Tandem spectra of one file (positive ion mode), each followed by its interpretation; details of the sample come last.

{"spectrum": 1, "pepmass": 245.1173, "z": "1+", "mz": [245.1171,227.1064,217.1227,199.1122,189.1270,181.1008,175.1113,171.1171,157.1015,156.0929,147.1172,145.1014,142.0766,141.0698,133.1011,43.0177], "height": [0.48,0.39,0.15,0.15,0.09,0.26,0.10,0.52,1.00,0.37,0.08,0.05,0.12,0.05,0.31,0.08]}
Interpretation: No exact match. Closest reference: 3-hydroxy-3,5a,9-trimethyl-3a,4,5,9b-tetrahydrobenzo[g][1]benzofuran-2,8-dione, CC1=C2C3OC(=O)C(C)(O)C3CCC2(C)C=CC1=O ([M+H]+ 263.1278), shifted by -18.0106 (-H2O). That gives C15H17O3+. Treat the relationship as a lead only. Retention time: 2.7 min.
Peak assignments: 245.1171 C15H17O3+ (precursor); 227.1064 C15H15O2+ loss of H2O; 217.1227 C14H17O2+ loss of CO; 199.1122 C14H15O+ loss of CH2O2; 189.1270 C13H17O+ loss of C2O2; 181.1008 C14H13+ loss of CH2O2 + H2O; 175.1113 C12H15O+ loss of C3H2O2; 171.1171 C13H15+ loss of C2H2O3; 157.1015 C12H13+ loss of C3H4O3; 156.0929 C12H12+•; 147.1172 C11H15+ loss of C4H2O3; 145.1014 C11H13+; 142.0766 C11H10+•; 141.0698 C11H9+

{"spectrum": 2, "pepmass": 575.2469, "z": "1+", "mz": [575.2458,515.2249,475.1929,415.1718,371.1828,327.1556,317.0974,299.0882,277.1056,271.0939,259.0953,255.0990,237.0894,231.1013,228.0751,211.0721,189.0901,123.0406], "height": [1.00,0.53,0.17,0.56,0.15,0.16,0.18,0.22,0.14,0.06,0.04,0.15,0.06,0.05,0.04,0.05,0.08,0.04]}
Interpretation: Ion C28H40NaO11+, likely [M+Na]+ of C28H40O11; structure open. Class: Carboxylic acids and derivatives. Estimated probability 0.98. Retention time: 2.7 min.
Peak assignments: 575.2458 C28H40NaO11+ (precursor); 515.2249 C26H36NaO9+ loss of C2H4O2; 415.1718 C21H28NaO7+; 327.1556 C18H24NaO4+; 317.0974 C15H18NaO6+; 299.0882 C15H16NaO5+; 271.0939 C14H16NaO4+; 259.0953 C15H15O4+; 255.0990 C14H16NaO3+; 231.1013 C14H15O3+; 211.0721 C12H12NaO2+; 189.0901 C12H13O2+; 123.0406 C5H8NaO2+
Ranked candidates for C28H40O11 [M+Na]+: CC=C(C)C(=O)OC1C(C)=C2C(C1OC(=O)CCCCC)C(C)(OC(C)=O)CC(O)C1(O)C2OC(=O)C1(C)O (0.38); not listed (0.62)

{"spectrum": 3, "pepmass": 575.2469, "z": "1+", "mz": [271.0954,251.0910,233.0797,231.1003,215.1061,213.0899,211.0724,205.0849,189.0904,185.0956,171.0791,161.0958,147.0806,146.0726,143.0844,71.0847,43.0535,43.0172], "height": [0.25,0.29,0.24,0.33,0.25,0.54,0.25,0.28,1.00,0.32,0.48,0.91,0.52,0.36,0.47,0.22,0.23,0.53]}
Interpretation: Ion C28H40NaO11+, likely [M+Na]+ of C28H40O11; structure open. Another ion of the same compound would help confirm this. Estimated probability 0.92. Retention time: 2.7 min.
Peak assignments: 271.0954 C16H15O4+; 251.0910 C13H15O5+; 233.0797 C13H13O4+; 231.1003 C14H15O3+; 215.1061 C14H15O2+; 213.0899 C14H13O2+; 211.0724 C12H12NaO2+; 205.0849 C12H13O3+; 189.0904 C12H13O2+; 185.0956 C13H13O+; 161.0958 C11H13O+; 147.0806 C10H11O+; 146.0726 C10H10O+•; 143.0844 C11H11+; 71.0847 C5H11+; 43.0535 C3H7+; 43.0172 C2H3O+

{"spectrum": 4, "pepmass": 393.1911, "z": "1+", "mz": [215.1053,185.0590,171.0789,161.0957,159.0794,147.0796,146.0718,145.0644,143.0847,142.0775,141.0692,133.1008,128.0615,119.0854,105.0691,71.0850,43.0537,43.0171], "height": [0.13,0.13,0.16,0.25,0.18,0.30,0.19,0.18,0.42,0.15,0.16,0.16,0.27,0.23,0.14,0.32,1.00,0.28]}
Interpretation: Ion C21H29O7+, likely [M+H]+ of C21H28O7; structure open. Estimated probability 0.94. Retention time: 2.7 min.
Peak assignments: 215.1053 C14H15O2+; 185.0590 C12H9O2+; 161.0957 C11H13O+; 159.0794 C11H11O+; 147.0796 C10H11O+; 146.0718 C10H10O+•; 145.0644 C10H9O+; 143.0847 C11H11+; 142.0775 C11H10+•; 141.0692 C11H9+; 133.1008 C10H13+; 128.0615 C10H8+•; 119.0854 C9H11+; 105.0691 C8H9+; 71.0850 C5H11+; 43.0537 C3H7+; 43.0171 C2H3O+

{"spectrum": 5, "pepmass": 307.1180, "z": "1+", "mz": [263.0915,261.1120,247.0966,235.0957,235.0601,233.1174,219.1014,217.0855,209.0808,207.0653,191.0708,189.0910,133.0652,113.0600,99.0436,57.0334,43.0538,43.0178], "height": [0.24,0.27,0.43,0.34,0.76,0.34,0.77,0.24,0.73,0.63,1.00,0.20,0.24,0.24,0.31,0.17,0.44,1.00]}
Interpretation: Ion formula C16H19O6+; adduct and structure open. Estimated probability 0.93. Retention time: 2.9 min.
Peak assignments: 263.0915 C14H15O5+ loss of C2H4O; 261.1120 C15H17O4+ loss of CH2O2; 247.0966 C14H15O4+ loss of C2H4O2; 235.0957 C13H15O4+ loss of C3H4O2; 235.0601 C12H11O5+ loss of C4H8O; 233.1174 C14H17O3+ loss of C2H2O3; 219.1014 C13H15O3+ loss of C3H4O3; 217.0855 C13H13O3+ loss of C3H6O3; 209.0808 C11H13O4+ loss of C5H6O2; 207.0653 C11H11O4+; 191.0708 C11H11O3+; 189.0910 C12H13O2+; 133.0652 C9H9O+; 113.0600 C6H9O2+; 99.0436 C5H7O2+; 57.0334 C3H5O+; 43.0538 C3H7+; 43.0178 C2H3O+

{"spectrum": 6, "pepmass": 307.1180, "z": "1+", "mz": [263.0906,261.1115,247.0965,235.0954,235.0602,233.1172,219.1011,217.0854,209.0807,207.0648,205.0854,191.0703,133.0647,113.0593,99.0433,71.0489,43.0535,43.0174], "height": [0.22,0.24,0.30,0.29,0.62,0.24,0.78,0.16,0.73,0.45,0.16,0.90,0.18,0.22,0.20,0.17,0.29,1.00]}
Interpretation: Ion formula C16H19O6+; adduct and structure open. Estimated probability 0.93. Retention time: 2.9 min.
Peak assignments: 263.0906 C14H15O5+ loss of C2H4O; 261.1115 C15H17O4+ loss of CH2O2; 247.0965 C14H15O4+ loss of C2H4O2; 235.0954 C13H15O4+ loss of C3H4O2; 235.0602 C12H11O5+ loss of C4H8O; 233.1172 C14H17O3+ loss of C2H2O3; 219.1011 C13H15O3+ loss of C3H4O3; 217.0854 C13H13O3+ loss of C3H6O3; 209.0807 C11H13O4+ loss of C5H6O2; 207.0648 C11H11O4+; 205.0854 C12H13O3+; 191.0703 C11H11O3+; 133.0647 C9H9O+; 113.0593 C6H9O2+; 99.0433 C5H7O2+; 71.0489 C4H7O+; 43.0535 C3H7+; 43.0174 C2H3O+

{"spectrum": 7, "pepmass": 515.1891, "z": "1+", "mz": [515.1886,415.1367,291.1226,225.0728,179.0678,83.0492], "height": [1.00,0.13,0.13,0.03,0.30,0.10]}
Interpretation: Ion C25H32NaO10+, likely [M+Na]+ of C25H32O10; structure open. Class: Benzodioxoles. Estimated probability 0.99. Retention time: 3.0 min.
Peak assignments: 515.1886 C25H32NaO10+ (precursor); 291.1226 C16H19O5+; 225.0728 C9H14NaO5+; 179.0678 C8H12NaO3+; 83.0492 C5H7O+

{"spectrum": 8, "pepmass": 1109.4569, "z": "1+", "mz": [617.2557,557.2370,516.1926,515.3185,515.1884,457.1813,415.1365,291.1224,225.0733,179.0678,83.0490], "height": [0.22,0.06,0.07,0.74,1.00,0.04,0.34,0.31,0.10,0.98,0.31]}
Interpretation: Not annotated. Retention time: 3.0 min.

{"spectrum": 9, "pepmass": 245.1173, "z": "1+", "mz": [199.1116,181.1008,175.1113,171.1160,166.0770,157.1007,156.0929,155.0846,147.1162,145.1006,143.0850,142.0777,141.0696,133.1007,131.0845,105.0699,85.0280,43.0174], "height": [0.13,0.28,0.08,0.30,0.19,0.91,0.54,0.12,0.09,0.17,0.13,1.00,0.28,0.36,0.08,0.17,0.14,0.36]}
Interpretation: Ion formula C15H17O3+; adduct and structure open. Estimated probability 1.00. Retention time: 3.0 min.
Peak assignments: 199.1116 C14H15O+ loss of CH2O2; 181.1008 C14H13+ loss of CH2O2 + H2O; 175.1113 C12H15O+ loss of C3H2O2; 171.1160 C13H15+ loss of C2H2O3; 166.0770 C13H10+•; 157.1007 C12H13+ loss of C3H4O3; 156.0929 C12H12+•; 155.0846 C12H11+ loss of C3H6O3; 147.1162 C11H15+ loss of C4H2O3; 145.1006 C11H13+; 143.0850 C11H11+; 142.0777 C11H10+•; 141.0696 C11H9+; 133.1007 C10H13+; 131.0845 C10H11+; 105.0699 C8H9+; 85.0280 C4H5O2+; 43.0174 C2H3O+

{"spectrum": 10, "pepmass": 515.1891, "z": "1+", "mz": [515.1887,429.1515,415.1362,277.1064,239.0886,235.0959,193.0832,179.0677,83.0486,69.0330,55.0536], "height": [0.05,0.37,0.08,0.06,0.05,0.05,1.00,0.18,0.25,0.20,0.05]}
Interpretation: Ion C25H32NaO10+, likely [M+Na]+ of C25H32O10; structure open. Estimated probability 0.96. Retention time: 3.0 min.
Peak assignments: 515.1887 C25H32NaO10+ (precursor); 277.1064 C15H17O5+; 239.0886 C10H16NaO5+; 235.0959 C13H15O4+; 193.0832 C9H14NaO3+; 179.0677 C8H12NaO3+; 83.0486 C5H7O+; 69.0330 C4H5O+; 55.0536 C4H7+

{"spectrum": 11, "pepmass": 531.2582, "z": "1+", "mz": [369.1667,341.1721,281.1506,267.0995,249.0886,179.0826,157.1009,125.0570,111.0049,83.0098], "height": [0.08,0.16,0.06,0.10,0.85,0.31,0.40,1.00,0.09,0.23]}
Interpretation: No annotation. Retention time: 3.0 min.

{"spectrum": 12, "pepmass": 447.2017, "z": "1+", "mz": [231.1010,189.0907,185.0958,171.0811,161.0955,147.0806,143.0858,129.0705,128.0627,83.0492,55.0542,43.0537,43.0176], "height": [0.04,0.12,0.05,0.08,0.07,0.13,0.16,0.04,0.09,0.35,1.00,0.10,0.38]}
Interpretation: Ion C24H31O8+, likely [M+H]+ of C24H30O8; structure open. Estimated probability 0.94. Retention time: 3.1 min.
Peak assignments: 231.1010 C14H15O3+; 189.0907 C12H13O2+; 185.0958 C13H13O+; 171.0811 C12H11O+; 161.0955 C11H13O+; 147.0806 C10H11O+; 143.0858 C11H11+; 129.0705 C10H9+; 83.0492 C5H7O+; 55.0542 C4H7+; 43.0537 C3H7+; 43.0176 C2H3O+

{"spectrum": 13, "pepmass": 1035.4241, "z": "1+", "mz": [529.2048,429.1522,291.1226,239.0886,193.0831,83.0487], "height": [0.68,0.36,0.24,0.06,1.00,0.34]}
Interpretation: Ion formula C52H68NaO20+; adduct and structure open. Class: Benzodioxoles. Estimated probability 0.93. Retention time: 3.2 min.
Peak assignments: 291.1226 C16H19O5+; 239.0886 C10H16NaO5+; 193.0831 C9H14NaO3+; 83.0487 C5H7O+

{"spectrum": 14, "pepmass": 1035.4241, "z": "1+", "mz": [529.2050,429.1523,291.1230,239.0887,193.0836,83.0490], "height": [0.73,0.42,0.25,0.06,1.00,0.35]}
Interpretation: Ion formula C52H68NaO20+; adduct and structure open. Class: Benzodioxoles. Estimated probability 0.93. Retention time: 3.2 min.
Peak assignments: 291.1230 C16H19O5+; 239.0887 C10H16NaO5+; 193.0836 C9H14NaO3+; 83.0490 C5H7O+

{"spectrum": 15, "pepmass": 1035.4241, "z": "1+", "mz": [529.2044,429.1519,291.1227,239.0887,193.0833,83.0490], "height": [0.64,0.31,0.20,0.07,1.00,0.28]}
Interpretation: Ion formula C52H68NaO20+; adduct and structure open. Class: Benzodioxoles. Estimated probability 0.93. Retention time: 3.2 min.
Peak assignments: 291.1227 C16H19O5+; 239.0887 C10H16NaO5+; 193.0833 C9H14NaO3+; 83.0490 C5H7O+

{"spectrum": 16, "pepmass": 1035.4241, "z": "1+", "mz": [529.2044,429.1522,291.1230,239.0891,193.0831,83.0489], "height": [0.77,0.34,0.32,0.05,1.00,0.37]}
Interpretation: Ion formula C52H68NaO20+; adduct and structure open. Class: Benzodioxoles. Estimated probability 0.93. Retention time: 3.3 min.
Peak assignments: 291.1230 C16H19O5+; 239.0891 C10H16NaO5+; 193.0831 C9H14NaO3+; 83.0489 C5H7O+

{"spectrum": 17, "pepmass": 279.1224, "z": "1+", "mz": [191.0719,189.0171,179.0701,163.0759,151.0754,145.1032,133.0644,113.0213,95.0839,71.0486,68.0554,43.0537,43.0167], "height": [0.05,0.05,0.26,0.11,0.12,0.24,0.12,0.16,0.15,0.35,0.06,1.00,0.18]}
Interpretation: Ion formula C15H19O5+; adduct and structure open. Possibly formed in the source. Estimated probability 0.96. Retention time: 3.4 min.
Peak assignments: 179.0701 C10H11O3+; 163.0759 C10H11O2+; 151.0754 C9H11O2+; 133.0644 C9H9O+; 71.0486 C4H7O+; 43.0537 C3H7+

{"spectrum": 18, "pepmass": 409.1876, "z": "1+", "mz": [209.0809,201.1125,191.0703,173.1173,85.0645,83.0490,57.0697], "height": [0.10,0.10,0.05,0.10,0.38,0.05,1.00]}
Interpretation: Tentative composition C21H29O8+. Estimated probability 0.51. Retention time: 3.4 min.
Peak assignments: 209.0809 C11H13O4+; 201.1125 C10H17O4+; 191.0703 C11H11O3+; 173.1173 C9H17O3+; 85.0645 C5H9O+; 83.0490 C5H7O+; 57.0697 C4H9+

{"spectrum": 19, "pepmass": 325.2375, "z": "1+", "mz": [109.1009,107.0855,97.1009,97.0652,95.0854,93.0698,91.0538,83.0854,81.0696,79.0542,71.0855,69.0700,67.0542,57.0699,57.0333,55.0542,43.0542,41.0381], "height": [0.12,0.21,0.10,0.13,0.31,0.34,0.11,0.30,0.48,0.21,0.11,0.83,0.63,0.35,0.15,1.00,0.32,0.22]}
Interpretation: Ion formula C19H33O4+; adduct and structure open. Estimated probability 0.99. Retention time: 3.7 min.
Peak assignments: 109.1009 C8H13+; 107.0855 C8H11+; 97.1009 C7H13+; 97.0652 C6H9O+; 95.0854 C7H11+; 93.0698 C7H9+; 91.0538 C7H7+; 83.0854 C6H11+; 81.0696 C6H9+; 79.0542 C6H7+; 71.0855 C5H11+; 69.0700 C5H9+; 67.0542 C5H7+; 57.0699 C4H9+; 57.0333 C3H5O+; 55.0542 C4H7+; 43.0542 C3H7+; 41.0381 C3H5+

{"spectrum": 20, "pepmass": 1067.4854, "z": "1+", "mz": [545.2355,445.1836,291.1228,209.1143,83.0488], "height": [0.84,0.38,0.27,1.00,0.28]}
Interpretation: Ion formula C54H76NaO20+; adduct and structure open. Class: Benzodioxoles. Estimated probability 0.93. Retention time: 3.8 min.
Peak assignments: 291.1228 C16H19O5+; 209.1143 C10H18NaO3+; 83.0488 C5H7O+

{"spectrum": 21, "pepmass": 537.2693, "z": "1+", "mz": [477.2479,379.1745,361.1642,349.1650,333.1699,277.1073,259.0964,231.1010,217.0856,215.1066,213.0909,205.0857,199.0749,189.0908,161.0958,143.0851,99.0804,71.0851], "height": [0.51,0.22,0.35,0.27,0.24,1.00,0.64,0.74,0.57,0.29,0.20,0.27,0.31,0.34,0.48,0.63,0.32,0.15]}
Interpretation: Ion C28H41O10+, likely [M+H]+ of C28H40O10; structure open. Estimated probability 0.96. Retention time: 3.8 min.
Peak assignments: 477.2479 C26H37O8+ loss of C2H4O2; 379.1745 C20H27O7+; 361.1642 C20H25O6+; 349.1650 C19H25O6+; 333.1699 C19H25O5+; 277.1073 C15H17O5+; 259.0964 C15H15O4+; 231.1010 C14H15O3+; 217.0856 C13H13O3+; 215.1066 C14H15O2+; 213.0909 C14H13O2+; 205.0857 C12H13O3+; 199.0749 C13H11O2+; 189.0908 C12H13O2+; 161.0958 C11H13O+; 143.0851 C11H11+; 99.0804 C6H11O+; 71.0851 C5H11+

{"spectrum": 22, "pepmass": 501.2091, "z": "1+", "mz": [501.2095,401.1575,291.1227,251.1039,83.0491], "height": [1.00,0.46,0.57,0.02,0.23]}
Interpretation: Ion C25H34NaO9+, likely [M+Na]+ of C25H34O9; structure open. Class: Prenol lipids. Estimated probability 0.98. Retention time: 3.9 min.
Peak assignments: 501.2095 C25H34NaO9+ (precursor); 291.1227 C16H19O5+; 251.1039 C15H16NaO2+; 83.0491 C5H7O+
Ranked candidates for C25H34O9 [M+Na]+: C=C1C(=O)OC2CC(CO)CCC=C(C(=O)OC)C(OC(=O)C(C)C)C(OC(=O)C(C)=CC)C12 (in silico) (0.12); not listed (0.88)

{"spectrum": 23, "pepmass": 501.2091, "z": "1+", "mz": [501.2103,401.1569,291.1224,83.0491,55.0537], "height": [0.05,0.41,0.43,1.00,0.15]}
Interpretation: Ion C25H34NaO9+, likely [M+Na]+ of C25H34O9; structure open. Class: Prenol lipids. Estimated probability 0.99. Retention time: 3.9 min.
Peak assignments: 501.2103 C25H34NaO9+ (precursor); 291.1224 C16H19O5+; 83.0491 C5H7O+; 55.0537 C4H7+
Ranked candidates for C25H34O9 [M+Na]+: C=C1C(=O)OC2CC(CO)CCC=C(C(=O)OC)C(OC(=O)C(C)C)C(OC(=O)C(C)=CC)C12 (in silico) (0.12); not listed (0.88)

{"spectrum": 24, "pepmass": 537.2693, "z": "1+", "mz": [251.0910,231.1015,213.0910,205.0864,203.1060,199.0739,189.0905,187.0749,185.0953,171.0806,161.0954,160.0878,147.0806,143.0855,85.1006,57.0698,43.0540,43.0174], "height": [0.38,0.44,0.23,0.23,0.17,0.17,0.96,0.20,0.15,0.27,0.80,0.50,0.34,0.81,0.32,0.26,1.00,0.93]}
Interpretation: Ion formula C28H41O10+; adduct and structure open. Estimated probability 0.93. Retention time: 3.9 min.
Peak assignments: 251.0910 C13H15O5+; 231.1015 C14H15O3+; 213.0910 C14H13O2+; 205.0864 C12H13O3+; 203.1060 C13H15O2+; 199.0739 C13H11O2+; 189.0905 C12H13O2+; 187.0749 C12H11O2+; 185.0953 C13H13O+; 171.0806 C12H11O+; 161.0954 C11H13O+; 160.0878 C11H12O+•; 147.0806 C10H11O+; 143.0855 C11H11+; 85.1006 C6H13+; 57.0698 C4H9+; 43.0540 C3H7+; 43.0174 C2H3O+

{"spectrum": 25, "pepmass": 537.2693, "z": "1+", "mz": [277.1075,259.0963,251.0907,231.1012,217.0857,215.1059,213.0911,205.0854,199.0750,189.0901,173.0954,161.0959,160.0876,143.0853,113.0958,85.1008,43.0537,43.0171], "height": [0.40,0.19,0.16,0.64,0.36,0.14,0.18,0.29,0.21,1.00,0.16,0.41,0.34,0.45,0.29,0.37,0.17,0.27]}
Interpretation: Ion C28H41O10+, likely [M+H]+ of C28H40O10; structure open. Estimated probability 0.91. Retention time: 3.9 min.
Peak assignments: 277.1075 C15H17O5+; 259.0963 C15H15O4+; 251.0907 C13H15O5+; 231.1012 C14H15O3+; 217.0857 C13H13O3+; 215.1059 C14H15O2+; 213.0911 C14H13O2+; 205.0854 C12H13O3+; 199.0750 C13H11O2+; 189.0901 C12H13O2+; 173.0954 C12H13O+; 161.0959 C11H13O+; 160.0876 C11H12O+•; 143.0853 C11H11+; 113.0958 C7H13O+; 85.1008 C6H13+; 43.0537 C3H7+; 43.0171 C2H3O+

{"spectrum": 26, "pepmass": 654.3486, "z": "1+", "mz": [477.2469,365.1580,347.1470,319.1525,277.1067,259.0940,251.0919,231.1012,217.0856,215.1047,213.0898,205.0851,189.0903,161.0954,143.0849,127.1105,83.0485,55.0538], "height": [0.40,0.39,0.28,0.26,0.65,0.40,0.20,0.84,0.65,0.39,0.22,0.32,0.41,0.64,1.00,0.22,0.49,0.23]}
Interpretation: Ion C33H52NO12+, likely [M+NH4]+ of C33H48O12; structure open. Class: Carboxylic acids and derivatives. Estimated probability 0.93. Retention time: 3.9 min.
Peak assignments: 477.2469 C26H37O8+; 365.1580 C19H25O7+; 347.1470 C19H23O6+; 319.1525 C18H23O5+; 277.1067 C15H17O5+; 251.0919 C13H15O5+; 231.1012 C14H15O3+; 217.0856 C13H13O3+; 213.0898 C14H13O2+; 205.0851 C12H13O3+; 189.0903 C12H13O2+; 161.0954 C11H13O+; 143.0849 C11H11+; 127.1105 C8H15O+; 83.0485 C5H7O+; 55.0538 C4H7+
Ranked candidates for C33H48O12 [M+NH4]+: CC=C(C)C(=O)OC1C(C)=C2C(C1OC(=O)CCCCCC)C(C)(OC(C)=O)CC(OC(=O)CCC)C1(O)C2OC(=O)C1(C)O (in silico) (0.13); CC=C(C)C(=O)OC1C(C)=C2C(C1OC(=O)CCCCCCC)C(C)(OC(C)=O)CC(OC(=O)CC)C1(O)C2OC(=O)C1(C)O (0.07); CC=C(C)C(=O)OC1C(C)=C2C(C1OC(=O)CCCCC)C(C)(OC(C)=O)CC(OC(=O)CCC)C1(O)C2OC2OCOC21C (0.03); not listed (0.77)

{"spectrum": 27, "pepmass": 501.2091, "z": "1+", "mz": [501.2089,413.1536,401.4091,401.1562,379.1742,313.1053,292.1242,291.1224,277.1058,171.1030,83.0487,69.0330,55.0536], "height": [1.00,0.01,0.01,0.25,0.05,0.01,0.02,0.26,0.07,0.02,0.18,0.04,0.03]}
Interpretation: Ion C25H34NaO9+, likely [M+Na]+ of C25H34O9; structure open. Class: Prenol lipids. Estimated probability 0.98. Retention time: 4.0 min.
Peak assignments: 501.2089 C25H34NaO9+ (precursor); 401.1562 C20H26NaO7+; 379.1742 C20H27O7+; 291.1224 C16H19O5+; 277.1058 C15H17O5+; 83.0487 C5H7O+; 69.0330 C4H5O+; 55.0536 C4H7+
Ranked candidates for C25H34O9 [M+Na]+: C=C1C(=O)OC2CC(CO)CCC=C(C(=O)OC)C(OC(=O)C(C)C)C(OC(=O)C(C)=CC)C12 (in silico) (0.12); not listed (0.88)

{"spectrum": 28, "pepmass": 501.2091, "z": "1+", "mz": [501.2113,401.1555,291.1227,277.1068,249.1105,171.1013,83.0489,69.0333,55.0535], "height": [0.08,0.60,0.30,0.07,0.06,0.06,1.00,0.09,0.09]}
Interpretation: Ion C25H34NaO9+, likely [M+Na]+ of C25H34O9; structure open. Class: Prenol lipids. Estimated probability 0.99. Retention time: 4.0 min.
Peak assignments: 501.2113 C25H34NaO9+ (precursor); 401.1555 C20H26NaO7+; 291.1227 C16H19O5+; 277.1068 C15H17O5+; 171.1013 C9H15O3+; 83.0489 C5H7O+; 69.0333 C4H5O+; 55.0535 C4H7+
Ranked candidates for C25H34O9 [M+Na]+: C=C1C(=O)OC2CC(CO)CCC=C(C(=O)OC)C(OC(=O)C(C)C)C(OC(=O)C(C)=CC)C12 (in silico) (0.12); not listed (0.88)

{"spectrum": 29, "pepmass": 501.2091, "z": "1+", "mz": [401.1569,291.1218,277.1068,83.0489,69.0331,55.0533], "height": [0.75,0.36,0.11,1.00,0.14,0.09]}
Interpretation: Ion C25H34NaO9+, likely [M+Na]+ of C25H34O9; structure open. Class: Prenol lipids. Estimated probability 0.98. Retention time: 4.0 min.
Peak assignments: 291.1218 C16H19O5+; 277.1068 C15H17O5+; 83.0489 C5H7O+; 69.0331 C4H5O+; 55.0533 C4H7+
Ranked candidates for C25H34O9 [M+Na]+: C=C1C(=O)OC2CC(CO)CCC=C(C(=O)OC)C(OC(=O)C(C)C)C(OC(=O)C(C)=CC)C12 (in silico) (0.12); not listed (0.88)

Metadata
Organism: Thapsia garganica
Preparation in this study: Tissues snap frozen, stored at -20C, extracted and analysed by LC-MS on an Agilent 6545 Q-TOF.
Dataset: Thapsia Chemical Defense
